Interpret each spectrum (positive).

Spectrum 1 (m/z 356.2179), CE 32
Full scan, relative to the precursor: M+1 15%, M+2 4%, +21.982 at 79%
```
84.045   115 [C4H6NO+]
86.097   999 [C5H12N+]
129.065   36
132.102   852 [C6H14NO2+]
141.066   42 [C6H9N2O2+]
197.129   451 [C10H17N2O2+ loss of C7H13NO3]
225.124   67 [C11H17N2O3+ loss of C6H13NO2]
```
Ion formula C17H30N3O5+; adduct and structure open. (p = 1.00). Retention 9.2 min.

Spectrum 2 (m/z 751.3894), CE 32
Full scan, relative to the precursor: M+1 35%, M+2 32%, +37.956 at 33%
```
72.081   76 [C4H10N+]
84.045   25
86.096   465 [C5H12N+]
102.055   38
181.061   108 [C8H9N2O3+]
182.081   26
185.165   88 [C10H21N2O+]
199.071   69 [C8H11N2O4+]
199.181   56 [C11H23N2O+]
213.160   81 [C11H21N2O2+]
215.102   21
217.082   542 [C8H13N2O5+]
227.176   60 [C12H23N2O2+]
245.077   999 [C9H13N2O6+]
281.151   45
330.166   71 [C14H24N3O6+]
340.149   23
344.145   30
358.161   805 [C15H24N3O7+]
384.209   22
443.251   32
457.228   48 [C19H37O12+]
471.245   359
542.324   25
570.315   91
```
C35H55N6O12+; most likely C35H54N6O12 as [M+H]+. No structure assigned. (p = 0.96). Retention 9.1 min.

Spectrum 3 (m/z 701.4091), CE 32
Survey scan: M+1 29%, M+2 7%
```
52.903   21
72.081   237 [C4H10N+]
86.096   375 [C5H12N+]
114.035   21
141.102   23
148.061   44
185.165   76 [C10H21N2O+]
199.180   145 [C11H23N2O+]
201.123   939 [C9H17N2O3+]
213.162   62
227.176   136 [C12H23N2O2+]
229.118   758 [C10H17N2O4+]
261.146   117 [C12H17N6O+]
283.163   43
326.241   34
328.116   22
328.186   999 [C15H26N3O5+]
374.227   71
441.270   499
526.365   27
554.352   81
```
C32H57N6O11+; most likely C32H56N6O11 as [M+H]+. No structure assigned. Likely class: Carboxylic acids and derivatives. (p = 0.99). Retention 9.4 min.

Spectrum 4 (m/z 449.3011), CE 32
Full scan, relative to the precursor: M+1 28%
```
70.065   115 [C4H8N+]
72.081   12
94.065   17 [C6H8N+]
99.080   9
108.081   56 [C7H10N+]
116.071   43 [C5H10NO2+]
122.096   7
148.113   9
162.128   16 [C11H16N+]
164.107   9
178.123   19 [C11H16NO+]
184.113   7
185.096   10
202.123   14 [C13H16NO+]
208.132   7
208.171   8
209.129   14 [C11H17N2O2+]
220.134   26 [C13H18NO2+]
223.145   40 [C12H19N2O2+]
316.227   36 [C20H30NO2+ loss of C5H11NO3]
334.238   319 [C20H32NO3+ loss of C5H9NO2]
386.262   7
404.279   124 [C24H38NO4+ loss of CH3NO]
431.294   13
432.279   8
449.301   999 [C25H41N2O5+ (precursor)]
```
Best ion formula, uncertain: C25H41N2O5+. (p = 0.89). Retention 9.1 min.

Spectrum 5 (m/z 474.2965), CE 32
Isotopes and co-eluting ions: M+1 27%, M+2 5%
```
95.061   106 [C5H7N2+]
110.071   140 [C5H8N3+]
202.132   33
222.149   25
316.201   64 [C18H26N3O2+ loss of C8H14O3]
336.252   57
412.296   31
430.307   999 [C25H40N3O3+ loss of CO2]
474.297   380 [C26H40N3O5+ (precursor)]
```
Ion formula C26H40N3O5+; adduct and structure open. (p = 0.91). Retention 9.0 min.

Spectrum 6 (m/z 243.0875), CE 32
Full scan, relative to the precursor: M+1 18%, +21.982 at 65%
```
84.960   7
104.107   6
172.087   147 [C10H10N3+ loss of C2HNO2]
183.912   9
184.911   15
190.096   6
196.920   11
198.066   46 [C11H8N3O+ loss of CH3NO]
200.082   39 [C11H10N3O+ loss of HNCO]
202.872   6
202.923   5
214.931   7
216.077   129 [C11H10N3O2+ loss of HCN]
220.884   9
228.923   8
229.002   8
229.081   21
243.088   999 [C12H11N4O2+ (precursor)]
```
lumichrome, C12H10N4O2, [M+H]+, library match (level 2). SMILES c1(C)cc2nc3[nH]c(=O)[nH]c(=O)c3nc2cc1C. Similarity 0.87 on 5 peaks. Retention 9.1 min.

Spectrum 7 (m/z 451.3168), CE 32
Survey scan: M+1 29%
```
70.065   100 [C4H8N+]
71.086   8
72.081   9
99.080   9
116.071   37 [C5H10NO2+]
159.117   12
204.138   13
222.149   34 [C13H20NO2+]
318.245   32
336.253   335 [C20H34NO3+ loss of C5H9NO2]
390.301   14 [C24H40NO3+ loss of CH3NO2]
406.295   151 [C24H40NO4+ loss of CH3NO]
407.327   7
451.316   999 [C25H43N2O5+ (precursor)]
```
Best ion formula, uncertain: C25H43N2O5+. (p = 0.87). Retention 9.3 min.

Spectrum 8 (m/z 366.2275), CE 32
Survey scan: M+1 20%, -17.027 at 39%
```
71.086   21 [C5H11+]
93.951   9
99.081   22 [C6H11O+]
117.071   15
119.085   15
131.086   123 [C10H11+]
133.103   30
138.055   27 [C7H8NO2+]
147.118   17 [C11H15+]
177.091   19 [C11H13O2+ loss of C9H19NO3]
206.118   57 [C12H16NO2+ loss of C8H16O3]
245.189   12
252.122   28
288.709   12
320.223   60 [C19H30NO3+ loss of CH2O2]
337.936   17
348.218   23 [C20H30NO4+ loss of H2O]
366.228   999 [C20H32NO5+ (precursor)]
```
C20H32NO5+; most likely C20H31NO5 as [M+H]+. No structure assigned. (p = 0.92). Retention 9.4 min.

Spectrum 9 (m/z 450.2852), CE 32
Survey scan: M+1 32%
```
50.028   30
50.034   12
79.054   11
81.070   114 [C6H9+]
99.081   48 [C6H11O+]
106.065   18 [C7H8N+]
107.072   41
132.081   18 [C9H10N+]
146.098   15
160.114   16
162.128   114 [C11H16N+]
165.079   20
174.129   10
194.117   20 [C11H16NO2+]
206.120   15
207.125   80 [C12H17NO2+•]
208.133   37 [C12H18NO2+]
232.133   10
233.141   28
270.192   10
288.196   106 [C18H26NO2+ loss of C7H14O4]
303.803   10
334.108   14
334.201   422 [C19H28NO4+ loss of C6H12O2]
392.690   19
404.283   12
432.271   51
450.285   999 [C25H40NO6+ (precursor)]
```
Best ion formula, uncertain: C25H40NO6+. (p = 0.83). Retention 9.4 min.

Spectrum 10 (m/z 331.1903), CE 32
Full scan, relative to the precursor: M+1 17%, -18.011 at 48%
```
69.071   78 [C5H9+]
84.960   116
95.086   72 [C7H11+]
98.984   109
131.086   105 [C10H11+]
145.102   81
147.080   80 [C10H11O+ loss of C10H16O3]
159.078   67
169.101   122 [C13H13+ loss of C7H14O4]
173.096   91 [C12H13O+ loss of C8H14O3]
177.909   70
187.111   114 [C13H15O+ loss of C7H12O3]
197.099   85
199.112   131 [C14H15O+ loss of C6H12O3]
201.129   145
203.110   84
203.882   77
211.112   115 [C15H15O+ loss of C5H12O3]
215.108   84
229.121   114
259.153   117
267.174   88 [C19H23O+ loss of CH2O2 + H2O]
277.160   170 [C20H21O+ loss of 3 H2O]
295.167   328
313.180   999 [C20H25O3+ loss of H2O]
331.192   746 [C20H27O4+ (precursor)]
```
Ion formula C20H27O4+; adduct and structure open. (p = 0.99). Retention 9.2 min.

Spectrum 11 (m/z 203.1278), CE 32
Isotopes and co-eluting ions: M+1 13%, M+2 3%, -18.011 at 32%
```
55.055   129 [C4H7+ loss of C6H12O4]
67.054   39
69.033   36
79.054   45 [C6H7+ loss of C4H12O4]
81.070   49 [C6H9+ loss of C4H10O4]
83.085   189 [C6H11+ loss of C4H8O4]
84.081   52
84.960   108
93.070   52 [C7H9+ loss of C3H10O4]
97.101   635 [C7H13+ loss of C3H6O4]
107.086   232 [C8H11+ loss of C2H8O4]
110.956   34
112.112   550
125.075   31
125.096   999 [C8H13O+ loss of C2H6O3]
126.954   26
129.139   772
135.081   198 [C9H11O+ loss of CH8O3]
153.091   145 [C9H13O2+ loss of CH6O2]
156.961   34
157.123   83 [C9H17O2+ loss of CH2O2]
161.010   30
170.991   34
171.102   41 [C9H15O3+ loss of CH4O]
185.119   26
188.999   113
189.112   39
203.128   412 [C10H19O4+ (precursor)]
```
Ion formula C10H19O4+; adduct and structure open. Possibly formed in the source. (p = 1.00). Retention 9.1 min.

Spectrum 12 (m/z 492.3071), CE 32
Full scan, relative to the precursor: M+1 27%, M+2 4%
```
83.060   29 [C4H7N2+]
93.045   15
95.061   50 [C5H7N2+]
110.071   461 [C5H8N3+]
112.087   27 [C5H10N3+]
156.077   138 [C6H10N3O2+]
410.282   14
428.291   23 [C25H38N3O3+ loss of CH2O2 + H2O]
446.302   246 [C25H40N3O4+ loss of CH2O2]
448.316   23 [C25H42N3O4+ loss of CO2]
474.298   16
492.307   999 [C26H42N3O6+ (precursor)]
```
C26H42N3O6+; most likely C26H41N3O6 as [M+H]+. No structure assigned. Likely class: Carboxylic acids and derivatives. (p = 0.81). Retention 9.5 min.
Structure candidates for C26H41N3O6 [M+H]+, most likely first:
- CCCCCC(O)C=CC1C(O)CC(=O)C1CCCCCCC(=O)NC(Cc1cnc[nH]1)C(=O)O (in silico) (13%)
- CCCCCC(O)C=CC1C2CC(OO2)C1CCCCCCC(=O)NC(Cc1cnc[nH]1)C(=O)O (in silico) (3%)
- something else (84%)

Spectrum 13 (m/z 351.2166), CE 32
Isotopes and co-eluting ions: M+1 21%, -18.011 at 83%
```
81.070   323 [C6H9+]
85.065   208 [C5H9O+]
93.070   273 [C7H9+]
95.086   318 [C7H11+]
105.070   195 [C8H9+]
107.086   209 [C8H11+]
119.086   200 [C9H11+]
121.101   173 [C9H13+]
131.086   254 [C10H11+]
143.086   177 [C11H11+]
145.101   263 [C11H13+]
149.097   181 [C10H13O+]
157.102   167 [C12H13+ loss of C8H18O5]
159.118   181 [C12H15+ loss of C8H16O5]
161.097   165 [C11H13O+ loss of C9H18O4]
169.102   170 [C13H13+ loss of C7H18O5]
171.118   184 [C13H15+ loss of C7H16O5]
173.097   177 [C12H13O+ loss of C8H18O4]
185.134   167
187.113   177 [C13H15O+ loss of C7H16O4]
189.092   181 [C12H13O2+ loss of C8H18O3]
213.128   212
231.139   212 [C15H19O2+ loss of C5H12O3]
279.174   338 [C20H23O+ loss of H8O4]
297.185   894 [C20H25O2+ loss of 3 H2O]
315.196   999 [C20H27O3+ loss of 2 H2O]
333.206   512 [C20H29O4+ loss of H2O]
351.216   272 [C20H31O5+ (precursor)]
```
C20H31O5+; most likely C20H30O5 as [M+H]+. No structure assigned. (p = 0.74). Retention 9.5 min.

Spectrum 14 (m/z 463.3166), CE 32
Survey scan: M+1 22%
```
84.081   39 [C5H10N+]
86.096   13 [C5H12N+]
108.081   21 [C7H10N+]
130.086   10
162.126   7
176.142   8
178.123   20 [C11H16NO+]
192.139   59 [C12H18NO+]
193.172   14
220.131   11
223.144   28 [C12H19N2O2+]
237.160   70 [C13H21N2O2+]
262.215   7
304.186   8
316.223   8
334.238   65 [C20H32NO3+ loss of C6H11NO2]
400.283   11
418.295   322 [C25H40NO4+ loss of CH3NO]
419.324   12
446.291   7
463.317   999 [C26H43N2O5+ (precursor)]
```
Best ion formula, uncertain: C26H43N2O5+. (p = 0.75). Retention 9.2 min.

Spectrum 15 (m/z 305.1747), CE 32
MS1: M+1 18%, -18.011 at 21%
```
69.070   157 [C5H9+]
91.054   140 [C7H7+]
95.085   120 [C7H11+]
117.071   255 [C9H9+ loss of C9H16O4]
119.085   114 [C9H11+ loss of C9H14O4]
129.070   196 [C10H9+ loss of C8H16O4]
131.086   262 [C10H11+ loss of C8H14O4]
143.085   217 [C11H11+ loss of C7H14O4]
147.080   177 [C10H11O+ loss of C8H14O3]
157.101   144 [C12H13+ loss of C6H12O4]
161.095   152
169.102   121 [C13H13+ loss of C5H12O4]
173.097   147 [C12H13O+ loss of C6H12O3]
183.118   108
185.096   123 [C13H13O+ loss of C5H12O3]
199.113   104 [C14H15O+ loss of C4H10O3]
201.128   120 [C14H17O+ loss of C4H8O3]
202.874   245
218.869   494
219.872   135
220.884   397
223.149   121 [C17H19+ loss of CH6O4]
227.144   130 [C16H19O+ loss of C2H6O3]
241.158   376 [C17H21O+ loss of CH2O2 + H2O]
251.143   121 [C18H19O+ loss of 3 H2O]
259.173   288
269.153   939 [C18H21O2+ loss of 2 H2O]
287.165   999 [C18H23O3+ loss of H2O]
```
Ion formula C18H25O4+; adduct and structure open. (p = 1.00). Retention 9.2 min.

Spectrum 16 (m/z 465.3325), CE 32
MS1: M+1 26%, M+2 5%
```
84.081   37 [C5H10N+]
86.097   16
130.086   8
222.149   15
306.206   13
318.242   13
336.253   86 [C20H34NO3+ loss of C6H11NO2]
402.299   10
404.318   9
420.311   417 [C25H42NO4+ loss of CH3NO]
421.344   14
465.332   999 [C26H45N2O5+ (precursor)]
```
Best ion formula, uncertain: C26H45N2O5+. (p = 0.83). Retention 9.3 min.

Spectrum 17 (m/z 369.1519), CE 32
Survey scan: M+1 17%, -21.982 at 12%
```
135.117   12
147.118   18
161.134   12
163.001   18
181.011   23 [C6H6NaO5+ loss of C10H20O3]
193.079   17
193.120   548 [C10H18NaO2+ loss of C6H8O6]
199.022   117 [C6H8NaO6+ loss of C10H18O2]
217.031   15
369.152   999 [C16H26NaO8+ (precursor)]
```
C16H26NaO8+; most likely C16H26O8 as [M+Na]+. No structure assigned. (p = 0.93). Retention 9.5 min.

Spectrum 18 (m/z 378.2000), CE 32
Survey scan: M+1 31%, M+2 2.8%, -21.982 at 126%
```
152.032   13 [C5H7NNaO3+]
154.084   79 [C6H13NNaO2+]
219.111   36 [C10H16N2NaO2+ loss of C7H13NO3]
247.105   75 [C11H16N2NaO3+ loss of C6H13NO2]
265.116   248 [C11H18N2NaO4+ loss of C6H11NO]
378.199   999 [C17H29N3NaO5+ (precursor)]
```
C17H29N3NaO5+; most likely C17H29N3O5 as [M+Na]+. No structure assigned. (p = 0.98). Retention 9.2 min.
Structure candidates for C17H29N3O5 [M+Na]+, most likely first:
- CC(C)CC(NC(=O)C(CC(C)C)NC(=O)C1CCC(=O)N1)C(=O)O (in silico) (5%)
- CCC(C)C(NC(=O)C1CCC(=O)N1)C(=O)NC(CC(C)C)C(=O)O (in silico) (4%)
- CCC(C)C(NC(=O)C(NC(=O)C1CCC(=O)N1)C(C)CC)C(=O)O (in silico) (3%)
- CCC(C)C(NC(=O)C(CC(C)C)NC(=O)C1CCC(=O)N1)C(=O)O (in silico) (3%)
- something else (85%)

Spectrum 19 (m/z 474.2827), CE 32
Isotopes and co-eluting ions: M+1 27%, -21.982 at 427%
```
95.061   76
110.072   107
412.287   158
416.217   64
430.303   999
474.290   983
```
Unknown. Retention 9.1 min.

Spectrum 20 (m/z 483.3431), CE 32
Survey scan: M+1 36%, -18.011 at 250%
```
84.081   575 [C5H10N+]
86.096   152 [C5H12N+]
100.947   87
110.071   102
130.087   683 [C6H12NO2+]
147.114   571 [C6H15N2O2+]
173.133   175 [C13H17+]
196.170   783 [C12H22NO+]
201.123   189 [C9H17N2O3+]
219.008   97
219.139   581 [C14H19O2+]
242.175   609 [C13H24NO3+]
259.201   999 [C13H27N2O3+]
301.210   84
304.809   98
```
Best ion formula, uncertain: C26H47N2O6+. (p = 0.73). Retention 9.4 min.

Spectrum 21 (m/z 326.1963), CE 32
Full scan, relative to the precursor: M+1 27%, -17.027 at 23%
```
60.081   54 [C3H10N+]
85.029   999 [C4H5O2+]
144.102   70 [C7H14NO2+ loss of C10H14O3]
165.063   53
165.089   224
183.102   924 [C10H15O3+ loss of C7H13NO2]
221.881   75
267.122   443
297.950   50
302.794   58
326.196   843 [C17H28NO5+ (precursor)]
```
Level 3: CAR 10:3;O | C17H27NO5 | [M+H]+. Retention 9.5 min.

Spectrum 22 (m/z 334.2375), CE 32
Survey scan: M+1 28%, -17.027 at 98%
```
55.935   11
81.070   10 [C6H9+]
84.081   12 [C5H10N+]
91.054   12 [C7H7+]
93.070   8 [C7H9+]
95.049   8 [C6H7O+]
96.940   8
112.112   14 [C7H14N+]
114.128   17 [C7H16N+]
121.065   11 [C8H9O+]
126.128   9 [C8H16N+]
133.102   11
150.128   109 [C10H16N+ loss of C10H16O3]
157.103   18
159.082   10
161.097   9
161.131   9
175.111   14 [C12H15O+ loss of C8H17NO2]
179.108   9 [C11H15O2+ loss of C9H17NO]
185.096   56
203.107   36 [C13H15O2+ loss of C7H17NO]
203.144   11 [C14H19O+ loss of C6H13NO2]
215.145   9
232.170   25 [C15H22NO+ loss of C5H10O2]
281.190   14 [C20H25O+ loss of 2 H2O + NH3]
299.202   15 [C20H27O2+ loss of H2O + NH3]
316.227   93 [C20H30NO2+ loss of H2O]
334.238   999 [C20H32NO3+ (precursor)]
```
Ion formula C20H32NO3+; adduct and structure open. (p = 0.99). Retention 8.9 min.

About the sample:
Source: Homo sapiens
Instrument: Thermo Q Exactive HF-X Orbitrap
Preparation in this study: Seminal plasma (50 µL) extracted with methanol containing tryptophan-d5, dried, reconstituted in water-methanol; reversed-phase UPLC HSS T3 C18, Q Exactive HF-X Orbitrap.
Birth outcome: Not-live birth
Clinical group: low semen quality
Material: seminal plasma
This injection: seminal quality: LSQ; chromatography: Reversed phase; Acquity UPLC HSS T3 C18 (100 x 2.1mm, 1.8um)
Title: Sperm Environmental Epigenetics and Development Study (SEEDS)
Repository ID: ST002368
